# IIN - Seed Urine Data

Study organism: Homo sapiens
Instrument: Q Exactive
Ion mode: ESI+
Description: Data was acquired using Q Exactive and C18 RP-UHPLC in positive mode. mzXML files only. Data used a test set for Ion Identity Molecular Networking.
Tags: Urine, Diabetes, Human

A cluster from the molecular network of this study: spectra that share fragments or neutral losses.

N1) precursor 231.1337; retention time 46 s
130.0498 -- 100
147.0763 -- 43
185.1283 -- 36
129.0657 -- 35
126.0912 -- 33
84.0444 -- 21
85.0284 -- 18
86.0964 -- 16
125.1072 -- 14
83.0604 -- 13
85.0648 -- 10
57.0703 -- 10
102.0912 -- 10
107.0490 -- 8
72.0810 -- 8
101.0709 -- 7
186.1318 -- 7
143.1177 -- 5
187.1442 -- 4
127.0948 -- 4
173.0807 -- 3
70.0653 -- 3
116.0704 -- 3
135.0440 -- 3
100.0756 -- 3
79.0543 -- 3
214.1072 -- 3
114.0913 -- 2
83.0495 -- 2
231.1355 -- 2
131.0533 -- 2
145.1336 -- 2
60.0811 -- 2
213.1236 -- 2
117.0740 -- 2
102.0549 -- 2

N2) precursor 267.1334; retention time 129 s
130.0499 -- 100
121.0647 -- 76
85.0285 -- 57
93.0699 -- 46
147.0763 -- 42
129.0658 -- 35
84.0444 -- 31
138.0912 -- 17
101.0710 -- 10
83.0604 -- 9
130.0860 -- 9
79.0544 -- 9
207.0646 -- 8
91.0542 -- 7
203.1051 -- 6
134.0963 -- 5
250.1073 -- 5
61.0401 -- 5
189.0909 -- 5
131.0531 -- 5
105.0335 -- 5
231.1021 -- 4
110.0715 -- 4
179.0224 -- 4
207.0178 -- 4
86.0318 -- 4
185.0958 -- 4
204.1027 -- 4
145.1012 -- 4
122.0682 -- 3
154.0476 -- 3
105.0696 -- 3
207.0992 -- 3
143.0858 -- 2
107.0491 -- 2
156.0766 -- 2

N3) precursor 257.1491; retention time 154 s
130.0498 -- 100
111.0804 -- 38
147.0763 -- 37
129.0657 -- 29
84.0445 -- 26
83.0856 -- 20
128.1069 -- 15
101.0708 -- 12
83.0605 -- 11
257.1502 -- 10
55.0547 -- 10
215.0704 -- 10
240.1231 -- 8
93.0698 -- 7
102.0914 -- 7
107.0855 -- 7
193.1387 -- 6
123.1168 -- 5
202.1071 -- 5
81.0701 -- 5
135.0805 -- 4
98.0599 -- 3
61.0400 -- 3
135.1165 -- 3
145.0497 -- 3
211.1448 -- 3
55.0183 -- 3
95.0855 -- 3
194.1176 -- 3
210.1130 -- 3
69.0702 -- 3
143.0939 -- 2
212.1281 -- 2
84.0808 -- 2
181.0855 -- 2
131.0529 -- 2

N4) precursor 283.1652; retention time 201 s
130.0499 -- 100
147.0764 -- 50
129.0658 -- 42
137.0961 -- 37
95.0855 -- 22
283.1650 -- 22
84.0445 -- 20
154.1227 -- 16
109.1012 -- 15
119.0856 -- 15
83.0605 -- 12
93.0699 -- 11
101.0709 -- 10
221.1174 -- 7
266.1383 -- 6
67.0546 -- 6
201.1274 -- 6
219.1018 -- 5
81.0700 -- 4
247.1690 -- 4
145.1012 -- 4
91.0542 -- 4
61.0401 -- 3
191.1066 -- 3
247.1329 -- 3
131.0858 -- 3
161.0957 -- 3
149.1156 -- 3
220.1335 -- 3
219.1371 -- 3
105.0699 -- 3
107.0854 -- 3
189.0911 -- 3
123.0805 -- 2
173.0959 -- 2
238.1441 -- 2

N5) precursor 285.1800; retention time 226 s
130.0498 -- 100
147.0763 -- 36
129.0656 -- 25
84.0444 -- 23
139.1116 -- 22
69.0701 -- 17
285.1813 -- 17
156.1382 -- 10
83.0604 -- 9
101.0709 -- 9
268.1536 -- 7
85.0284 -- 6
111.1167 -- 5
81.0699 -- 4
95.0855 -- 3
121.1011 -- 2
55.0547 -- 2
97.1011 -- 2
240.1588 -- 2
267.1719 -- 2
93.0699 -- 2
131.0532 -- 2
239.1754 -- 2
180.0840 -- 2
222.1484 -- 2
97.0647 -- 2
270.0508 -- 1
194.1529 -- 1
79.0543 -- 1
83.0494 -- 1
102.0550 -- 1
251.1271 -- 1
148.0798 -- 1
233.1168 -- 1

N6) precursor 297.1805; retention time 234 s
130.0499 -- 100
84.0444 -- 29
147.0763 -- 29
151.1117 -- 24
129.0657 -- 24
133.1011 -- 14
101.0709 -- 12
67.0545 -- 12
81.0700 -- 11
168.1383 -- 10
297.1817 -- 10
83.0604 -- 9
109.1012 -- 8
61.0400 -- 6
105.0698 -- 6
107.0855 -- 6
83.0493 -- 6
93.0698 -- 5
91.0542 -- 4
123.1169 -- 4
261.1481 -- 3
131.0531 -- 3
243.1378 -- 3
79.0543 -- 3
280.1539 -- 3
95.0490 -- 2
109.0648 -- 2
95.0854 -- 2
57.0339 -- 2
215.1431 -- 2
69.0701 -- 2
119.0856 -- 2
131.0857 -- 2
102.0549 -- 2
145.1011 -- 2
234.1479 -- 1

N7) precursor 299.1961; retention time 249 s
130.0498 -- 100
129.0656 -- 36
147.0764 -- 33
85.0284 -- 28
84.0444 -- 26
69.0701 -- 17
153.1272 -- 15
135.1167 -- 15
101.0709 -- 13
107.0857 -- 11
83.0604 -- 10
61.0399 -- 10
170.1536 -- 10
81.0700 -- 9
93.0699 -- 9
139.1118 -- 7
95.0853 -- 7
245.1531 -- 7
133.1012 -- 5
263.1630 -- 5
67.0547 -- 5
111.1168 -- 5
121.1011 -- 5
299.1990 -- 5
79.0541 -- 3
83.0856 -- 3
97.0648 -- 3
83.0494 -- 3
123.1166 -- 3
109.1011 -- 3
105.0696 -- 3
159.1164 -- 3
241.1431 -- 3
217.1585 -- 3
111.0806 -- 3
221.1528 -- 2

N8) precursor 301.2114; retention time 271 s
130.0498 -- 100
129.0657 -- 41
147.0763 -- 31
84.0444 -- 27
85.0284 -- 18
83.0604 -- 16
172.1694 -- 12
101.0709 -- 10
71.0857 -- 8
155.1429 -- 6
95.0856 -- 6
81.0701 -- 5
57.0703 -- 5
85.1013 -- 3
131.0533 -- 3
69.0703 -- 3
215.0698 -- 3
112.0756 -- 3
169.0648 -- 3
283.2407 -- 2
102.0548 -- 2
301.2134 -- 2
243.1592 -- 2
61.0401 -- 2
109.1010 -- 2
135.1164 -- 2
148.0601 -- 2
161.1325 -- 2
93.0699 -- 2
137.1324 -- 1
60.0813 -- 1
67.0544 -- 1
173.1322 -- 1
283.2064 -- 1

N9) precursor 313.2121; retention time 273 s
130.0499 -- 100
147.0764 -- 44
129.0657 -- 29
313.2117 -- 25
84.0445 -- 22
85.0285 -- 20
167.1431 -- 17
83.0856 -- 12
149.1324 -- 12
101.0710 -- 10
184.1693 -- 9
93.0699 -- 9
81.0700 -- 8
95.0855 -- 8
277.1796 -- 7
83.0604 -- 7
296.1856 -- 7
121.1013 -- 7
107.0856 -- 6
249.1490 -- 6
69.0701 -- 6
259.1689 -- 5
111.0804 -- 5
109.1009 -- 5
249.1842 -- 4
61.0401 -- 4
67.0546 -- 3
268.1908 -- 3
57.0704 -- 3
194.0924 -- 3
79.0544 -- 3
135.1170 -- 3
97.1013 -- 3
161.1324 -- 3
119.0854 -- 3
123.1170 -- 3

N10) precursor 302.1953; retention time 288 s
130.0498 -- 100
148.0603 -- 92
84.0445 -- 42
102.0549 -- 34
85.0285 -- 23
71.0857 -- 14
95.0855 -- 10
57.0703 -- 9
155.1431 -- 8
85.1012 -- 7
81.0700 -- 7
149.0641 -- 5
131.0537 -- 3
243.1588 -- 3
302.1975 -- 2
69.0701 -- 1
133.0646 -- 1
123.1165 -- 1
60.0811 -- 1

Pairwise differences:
N8 vs N5: delta m/z 16.0313, +CH4
N8 vs N7: delta m/z 2.0153, +H2
N9 vs N8: delta m/z 12.0007, +C
N10 vs N8: delta m/z 0.9839, +O -HN
N8 vs N1: delta m/z 70.0777, +C5H10
N6 vs N5: delta m/z 12.0005, +C
N5 vs N4: delta m/z 2.0148, +H2
N5 vs N3: delta m/z 28.0309, +C2H4
N5 vs N2: delta m/z 18.0467, +CH6

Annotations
N8: Fragments: 147.0763 C5H11N2O3+, 130.0498 C5H8NO3+, 129.0657 C5H9N2O2+. [M+H]+, C15H28N2O4, CCCCCCCCCC(=O)NC(CCC(N)=O)C(=O)O, Gln-C10:0 [level 2]
N5: Composition C14H25N2O4+; not identified further.
N7: Peaks explained: 130.0498 C5H8NO3+, 129.0656 C5H9N2O2+. Composition C15H27N2O4+; not identified further. Likely class: Carboxylic acids and derivatives.
N9: Composition C16H29N2O4+; not identified further. Likely class: Carboxylic acids and derivatives.
N10: Main product ions: 148.0603 C5H10NO4+, 130.0498 C5H8NO3+, 84.0445 C4H6NO+. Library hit: Glu-C10:0; C15H27NO5; [M+H]+; CCCCCCCCCC(=O)NC(CCC(=O)O)C(=O)O.
N1: Likely formula C10H18N2O4 ([M+H]+, ion C10H19N2O4+). Likely class: Carboxylic acids and derivatives.
N6: Likely formula C15H24N2O4 ([M+H]+, ion C15H25N2O4+). Likely class: Carboxylic acids and derivatives.
N4: Composition C14H23N2O4+; not identified further. Likely class: Carboxylic acids and derivatives.
N3: Likely formula C12H20N2O4 ([M+H]+, ion C12H21N2O4+).
N2: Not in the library, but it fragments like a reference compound (CC=CC=CC(=O)NC(CCC(N)=O)C(=O)O) offset by +26.0157 = +C2H2. Ion C13H19N2O4+, neutral C13H18N2O4. The formula is firmer than the structure.
